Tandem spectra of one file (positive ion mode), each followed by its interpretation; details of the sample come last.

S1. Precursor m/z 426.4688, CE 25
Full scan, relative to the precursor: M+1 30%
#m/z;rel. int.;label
89.062;2;
164.923;2;
228.290;4;
230.249;42;C14H32NO+
248.036;2;
331.211;1;
426.468;100;C28H60NO+ (precursor)
Identity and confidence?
Ion formula C28H60NO+; adduct and structure open. Observed at 4.7 min.
Ranked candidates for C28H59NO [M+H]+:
  9% N,N-di(tetradecyl)hydroxylamine, CCCCCCCCCCCCCCN(O)CCCCCCCCCCCCCC
  5% N-tetradecyltetradecan-1-amine oxide, CCCCCCCCCCCCCC[NH+]([O-])CCCCCCCCCCCCCC
  4% 2-[dodecyl(tetradecyl)amino]ethanol, CCCCCCCCCCCCCCN(CCO)CCCCCCCCCCCC
  82% none of these

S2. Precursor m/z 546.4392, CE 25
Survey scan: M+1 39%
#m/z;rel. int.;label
104.108;4;C5H14NO+
184.074;3;
256.265;48;C16H34NO+
487.280;5;
546.439;100;C30H60NO7+ (precursor)
Which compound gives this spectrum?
Best formula C30H59NO7 as [M+H]+; not identified further. Observed at 4.6 min.

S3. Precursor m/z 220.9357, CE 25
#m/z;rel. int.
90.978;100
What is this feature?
Not annotated. Observed at 4.7 min.

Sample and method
MS platform: Thermo Q Exactive Plus Orbitrap
Study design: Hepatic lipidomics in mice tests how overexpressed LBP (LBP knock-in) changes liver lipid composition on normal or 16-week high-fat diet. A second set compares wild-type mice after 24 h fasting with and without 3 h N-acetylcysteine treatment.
Run type: pooled QC
Method: positive mode, reversed phase C18
Sample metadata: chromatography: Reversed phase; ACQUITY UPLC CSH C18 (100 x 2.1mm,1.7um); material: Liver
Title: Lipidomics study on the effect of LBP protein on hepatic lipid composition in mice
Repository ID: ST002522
